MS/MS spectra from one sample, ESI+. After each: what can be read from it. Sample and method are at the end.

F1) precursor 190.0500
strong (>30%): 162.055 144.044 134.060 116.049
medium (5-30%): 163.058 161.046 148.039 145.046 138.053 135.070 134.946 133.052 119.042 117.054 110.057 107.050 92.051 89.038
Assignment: Composition C10H8NO3+; not identified further. RT 1.6 min.
Peak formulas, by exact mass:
- 162.055 C9H8NO2+ (loss of CO)
- 148.039 C8H6NO2+ (loss of C2H2O)
- 144.044 C9H6NO+ (loss of CH2O2)
- 134.060 C8H8NO+ (loss of C2O2)
- 116.049 C8H6N+ (loss of C2H2O3)
- 107.050 C7H7O+ (loss of C3HNO2)
- 89.038 C7H5+

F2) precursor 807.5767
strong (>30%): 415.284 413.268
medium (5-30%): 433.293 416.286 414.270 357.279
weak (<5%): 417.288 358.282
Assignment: Composition C48H80NaO8+; not identified further. Class: Steroids and steroid derivatives. RT 6.0 min.
Peak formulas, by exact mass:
- 415.284 C26H39O4+
- 357.279 C24H37O2+

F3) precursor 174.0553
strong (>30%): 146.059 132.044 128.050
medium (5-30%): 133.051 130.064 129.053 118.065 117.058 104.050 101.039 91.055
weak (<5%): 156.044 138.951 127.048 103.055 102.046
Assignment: Composition C10H8NO2+; not identified further. RT 2.6 min.
Chance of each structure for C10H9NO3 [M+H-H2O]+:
- 30% (2-oxo-2,3-dihydro-1H-indol-3-yl)acetic acid, O=C(O)CC1C(O)=Nc2ccccc21
- 70% none of these
Peak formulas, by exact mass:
- 146.059 C9H8NO+ (loss of CO)
- 132.044 C8H6NO+ (loss of C2H2O)
- 128.050 C9H6N+ (loss of CH2O2)
- 118.065 C8H8N+ (loss of C2O2)
- 104.050 C7H6N+ (loss of C3H2O2)
- 101.039 C8H5+ (loss of C2H3NO2)
- 91.055 C7H7+ (loss of C3HNO2)

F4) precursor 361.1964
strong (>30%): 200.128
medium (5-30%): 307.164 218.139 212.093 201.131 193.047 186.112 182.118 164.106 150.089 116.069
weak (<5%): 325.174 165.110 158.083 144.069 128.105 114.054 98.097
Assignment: Composition C16H29N2O7+; not identified further. RT 1.4 min.
Peak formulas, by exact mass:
- 307.164 C16H23N2O4+ (loss of 3 H2O)
- 218.139 C10H20NO4+
- 212.093 C10H14NO4+
- 200.128 C10H18NO3+
- 186.112 C9H16NO3+
- 182.118 C10H16NO2+
- 164.106 C10H14NO+
- 114.054 C5H8NO2+

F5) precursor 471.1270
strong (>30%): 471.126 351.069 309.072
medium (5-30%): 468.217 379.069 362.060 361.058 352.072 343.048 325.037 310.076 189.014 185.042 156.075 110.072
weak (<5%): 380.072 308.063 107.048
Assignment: Ion C22H24NaO10+, likely [M+Na]+ of C22H24O10; structure open. Class: Flavonoids. RT 3.7 min.
Chance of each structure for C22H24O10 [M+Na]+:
- 48% Sakuranin, COc1cc2c(c(OC3OC(CO)C(O)C(O)C3O)c1)C(=O)CC(c1ccc(O)cc1)O2
- 9% COc1cc(OC2OC(CO)C(O)C(O)C2O)cc(O)c1C(=O)C=Cc1ccc(O)cc1
- 6% Puddumin A, COc1cc(OC2OC(CO)C(O)C(O)C2O)cc2c1C(=O)CC(c1ccc(O)cc1)O2
- 5% COc1cc2c(cc1OC1OC(CO)C(O)C(O)C1O)C(=O)CC(c1ccc(O)cc1)O2
- 5% Cc1cc(OC2OC(CO)C(O)C(O)C2O)c2c(c1O)C(=O)CC(c1ccc(O)cc1)O2
- 27% none of these
Peak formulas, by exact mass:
- 471.126 C22H24NaO10+ precursor
- 351.069 C14H16NaO9+
- 309.072 C16H14NaO5+
- 185.042 C6H10NaO5+
- 107.048 C7H7O+

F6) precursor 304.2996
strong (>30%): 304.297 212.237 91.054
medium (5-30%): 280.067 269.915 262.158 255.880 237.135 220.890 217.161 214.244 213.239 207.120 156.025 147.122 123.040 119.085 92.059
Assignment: Composition C21H38N+; not identified further. RT 6.4 min.
Peak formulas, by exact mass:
- 304.297 C21H38N+ precursor
- 212.237 C14H30N+ (loss of C7H8)
- 119.085 C9H11+
- 91.054 C7H7+

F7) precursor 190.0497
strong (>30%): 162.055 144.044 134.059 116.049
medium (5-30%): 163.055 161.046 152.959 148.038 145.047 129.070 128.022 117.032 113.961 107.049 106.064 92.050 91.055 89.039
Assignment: Composition C10H8NO3+; not identified further. RT 1.6 min.
Peak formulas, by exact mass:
- 162.055 C9H8NO2+ (loss of CO)
- 144.044 C9H6NO+ (loss of CH2O2)
- 134.059 C8H8NO+ (loss of C2O2)
- 116.049 C8H6N+ (loss of C2H2O3)
- 107.049 C7H7O+ (loss of C3HNO2)
- 92.050 C6H6N+ (loss of C4H2O3)
- 89.039 C7H5+

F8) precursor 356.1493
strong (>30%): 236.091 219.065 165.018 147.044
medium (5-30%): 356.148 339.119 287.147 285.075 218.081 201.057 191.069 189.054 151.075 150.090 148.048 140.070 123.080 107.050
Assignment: Ion C20H22NO5+, likely [M+H]+ of C20H21NO5; structure open. RT 3.9 min.
Chance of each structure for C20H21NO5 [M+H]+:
- 41% O=C1CC(c2ccc(O)cc2)Oc2cc(O)c(C3CCCCN3)c(O)c21
- 59% none of these
Peak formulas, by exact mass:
- 356.148 C20H22NO5+ precursor
- 285.075 C16H13O5+ (loss of C4H9N)
- 236.091 C12H14NO4+
- 219.065 C12H11O4+
- 218.081 C12H12NO3+
- 191.069 C11H11O3+
- 189.054 C11H9O3+
- 165.018 C8H5O4+
- 151.075 C9H11O2+
- 147.044 C9H7O2+
- 140.070 C7H10NO2+
- 123.080 C8H11O+

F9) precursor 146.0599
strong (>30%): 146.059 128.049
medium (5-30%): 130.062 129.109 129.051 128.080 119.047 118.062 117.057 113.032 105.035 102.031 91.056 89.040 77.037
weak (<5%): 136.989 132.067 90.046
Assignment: Composition C9H8NO+; not identified further. Possibly formed in the source. RT 2.5 min.
Peak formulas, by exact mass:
- 146.059 C9H8NO+ precursor
- 128.049 C9H6N+ (loss of H2O)
- 117.057 C8H7N+•

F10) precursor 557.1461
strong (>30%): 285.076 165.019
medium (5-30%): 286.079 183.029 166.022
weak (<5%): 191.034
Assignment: Composition C31H25O10+; not identified further. RT 5.8 min.
Peak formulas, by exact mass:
- 285.076 C16H13O5+
- 191.034 C10H7O4+
- 183.029 C8H7O5+
- 165.019 C8H5O4+

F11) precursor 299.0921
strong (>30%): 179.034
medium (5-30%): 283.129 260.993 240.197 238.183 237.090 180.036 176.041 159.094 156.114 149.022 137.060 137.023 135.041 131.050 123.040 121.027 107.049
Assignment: Composition C17H15O5+; not identified further. RT 3.4 min.
Peak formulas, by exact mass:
- 237.090 C16H13O2+ (loss of CH2O3)
- 179.034 C9H7O4+
- 149.022 C8H5O3+
- 137.060 C8H9O2+
- 137.023 C7H5O3+
- 131.050 C9H7O+
- 107.049 C7H7O+

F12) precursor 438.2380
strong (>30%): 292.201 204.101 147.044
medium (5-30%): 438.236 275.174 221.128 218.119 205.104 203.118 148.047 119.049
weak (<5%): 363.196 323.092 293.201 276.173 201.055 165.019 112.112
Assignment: C25H31N3O4, [M+H]+: Dicoumaroyl Spermidine or an isomer (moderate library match). O=C(C=Cc1ccc(O)cc1)NCCCCNCCCNC(=O)C=Cc1ccc(O)cc1. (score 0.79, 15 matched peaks). RT 3.4 min.
Peak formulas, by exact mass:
- 438.236 C25H32N3O4+ precursor
- 293.201 C20H25N2+
- 292.201 C16H26N3O2+
- 276.173 C20H22N+
- 275.174 C16H23N2O2+
- 221.128 C12H17N2O2+
- 204.101 C12H14NO2+
- 203.118 C12H15N2O+
- 147.044 C9H7O2+
- 119.049 C8H7O+

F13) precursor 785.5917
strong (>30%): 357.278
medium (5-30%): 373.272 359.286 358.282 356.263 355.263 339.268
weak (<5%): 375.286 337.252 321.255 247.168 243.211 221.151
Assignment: Composition C48H81O8+; not identified further. RT 6.2 min.
Chance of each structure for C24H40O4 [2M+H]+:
- 30% Deoxycholic acid, CC(CCC(=O)O)C1CCC2C3CCC4CC(O)CCC4(C)C3CC(O)C12C
- 13% ChenoDeoxyCholic acid, CC(CCC(=O)O)C1CCC2C3C(O)CC4CC(O)CCC4(C)C3CCC12C
- 5% Hyodeoxycholic acid, CC(CCC(=O)O)C1CCC2C3CC(O)C4CC(O)CCC4(C)C3CCC12C
- 4% CC(CCC(=O)O)C1CCC2C3CCC4CC(O)CCC4(C)C3C(O)CC12C
- 3% 1beta,3alpha-Dihydroxy-5beta-cholan-24-oic Acid, CC(CCC(=O)O)C1CCC2C3CCC4CC(O)CC(O)C4(C)C3CCC12C
- 45% none of these
Peak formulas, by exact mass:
- 373.272 C24H37O3+
- 357.278 C24H37O2+
- 355.263 C24H35O2+
- 339.268 C24H35O+
- 337.252 C24H33O+

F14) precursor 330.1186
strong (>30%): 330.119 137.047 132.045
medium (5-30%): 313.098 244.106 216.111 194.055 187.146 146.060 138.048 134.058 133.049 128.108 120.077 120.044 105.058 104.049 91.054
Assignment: Composition C15H16N5O4+; not identified further. RT 2.4 min.
Peak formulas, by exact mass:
- 330.119 C15H16N5O4+ precursor
- 244.106 C13H14N3O2+ (loss of C2H2N2O2)
- 194.055 C8H8N3O3+
- 146.060 C9H8NO+
- 137.047 C7H7NO2+•
- 132.045 C8H6NO+
- 120.077 C3H10N3O2+
- 120.044 C7H6NO+
- 105.058 C7H7N+•
- 104.049 C7H6N+
- 91.054 C7H7+

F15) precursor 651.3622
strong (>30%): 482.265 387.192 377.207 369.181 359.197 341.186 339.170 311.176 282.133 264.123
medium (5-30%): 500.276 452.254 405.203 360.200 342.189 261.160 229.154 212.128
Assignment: Ion C32H51N4O10+, likely [M+H]+ of C32H50N4O10; structure open. Class: Carboxylic acids and derivatives. RT 3.8 min.
Chance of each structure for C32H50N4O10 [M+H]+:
- 18% CC(C)CC(NC(=O)C(Cc1ccccc1)NCC(=O)C(O)C(O)C(O)CO)C(=O)NC(CC(C)C)C(=O)N1CCCC1C(=O)O (in silico)
- 82% none of these
Peak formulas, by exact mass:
- 500.276 C27H38N3O6+
- 452.254 C28H36O5+•
- 405.203 C21H29N2O6+
- 387.192 C21H27N2O5+
- 377.207 C20H29N2O5+
- 369.181 C21H25N2O4+
- 359.197 C20H27N2O4+
- 341.186 C20H25N2O3+
- 339.170 C20H23N2O3+
- 311.176 C19H23N2O2+
- 282.133 C14H20NO5+
- 264.123 C14H18NO4+
- 261.160 C15H21N2O2+
- 229.154 C11H21N2O3+
- 212.128 C11H18NO3+

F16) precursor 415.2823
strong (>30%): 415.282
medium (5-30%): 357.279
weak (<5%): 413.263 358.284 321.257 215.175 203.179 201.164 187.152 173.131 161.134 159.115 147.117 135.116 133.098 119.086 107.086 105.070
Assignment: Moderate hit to ChenoDeoxyCholic acid, CC(CCC(=O)O)C1CCC2C3C(O)CC4CC(O)CCC4(C)C3CCC12C; C24H40O4 as [M+Na]+. The formula is firmer than the structure. The spectrum does not separate it from Deoxycholic acid (CC(CCC(=O)O)C1CCC2C3CCC4CC(O)CCC4(C)C3CC(O)C12C). RT 6.0 min.
Peak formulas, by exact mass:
- 415.282 C24H40NaO4+ precursor
- 357.279 C24H37O2+ (loss of H3NaO2)
- 203.179 C15H23+
- 201.164 C15H21+
- 147.117 C11H15+
- 119.086 C9H11+
- 107.086 C8H11+
- 105.070 C8H9+

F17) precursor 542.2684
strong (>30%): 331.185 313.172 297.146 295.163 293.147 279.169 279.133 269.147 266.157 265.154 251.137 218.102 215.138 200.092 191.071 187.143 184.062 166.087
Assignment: Ion C25H40N3O10+, likely [M+H]+ of C25H39N3O10; structure open. Class: Carboxylic acids and derivatives. RT 3.1 min.
Chance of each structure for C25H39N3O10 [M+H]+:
- 18% CC(C)CC(NC(=O)C(NCC(=O)C(O)C(O)C(O)CO)C(C)O)C(=O)NC(Cc1ccccc1)C(=O)O (in silico)
- 3% CCC(C)C(NC(=O)C(NCC(=O)C(O)C(O)C(O)CO)C(C)O)C(=O)NC(Cc1ccccc1)C(=O)O (in silico)
- 79% none of these
Peak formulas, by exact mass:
- 331.185 C15H27N2O6+
- 297.146 C17H19N3O2+•
- 279.169 C15H23N2O3+
- 279.133 C14H19N2O4+
- 265.154 C14H21N2O3+
- 251.137 C13H19N2O3+
- 218.102 C9H16NO5+
- 215.138 C10H19N2O3+
- 200.092 C9H14NO4+
- 191.071 C11H11O3+
- 184.062 C11H8N2O+•
- 166.087 C9H12NO2+

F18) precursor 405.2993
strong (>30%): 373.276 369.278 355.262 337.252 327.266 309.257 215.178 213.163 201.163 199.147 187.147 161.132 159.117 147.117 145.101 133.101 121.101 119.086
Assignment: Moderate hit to methyl (3alpha)-3-hydroxy-12-oxocholan-24-oate, COC(=O)CCC(C)C1CCC2C3CCC4CC(O)CCC4(C)C3CC(=O)C12C; C25H40O4 as [M+H]+. The formula is firmer than the structure. RT 6.6 min.
Peak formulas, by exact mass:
- 373.276 C24H37O3+ (loss of CH4O)
- 369.278 C25H37O2+ (loss of 2 H2O)
- 355.262 C24H35O2+ (loss of CH6O2)
- 337.252 C24H33O+ (loss of CH8O3)
- 309.257 C23H33+ (loss of C2H8O4)
- 215.178 C16H23+
- 213.163 C16H21+
- 201.163 C15H21+
- 187.147 C14H19+
- 161.132 C12H17+
- 159.117 C12H15+
- 147.117 C11H15+
- 145.101 C11H13+
- 133.101 C10H13+
- 121.101 C9H13+
- 119.086 C9H11+

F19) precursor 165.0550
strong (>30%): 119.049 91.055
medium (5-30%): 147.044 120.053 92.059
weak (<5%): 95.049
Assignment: Composition C9H9O3+; not identified further. RT 2.8 min.
Peak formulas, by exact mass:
- 147.044 C9H7O2+ (loss of H2O)
- 119.049 C8H7O+ (loss of CH2O2)
- 91.055 C7H7+ (loss of C2H2O3)

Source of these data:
Sample origin: Mus musculus
Mass spectrometer: maXis
Study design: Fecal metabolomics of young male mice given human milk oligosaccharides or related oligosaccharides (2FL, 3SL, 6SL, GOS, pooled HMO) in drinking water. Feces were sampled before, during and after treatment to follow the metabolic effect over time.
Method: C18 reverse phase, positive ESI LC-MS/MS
Time: day of treatment: d2
Treatment: GOS in drinking water
Treatment stage: Treatment
Material: feces
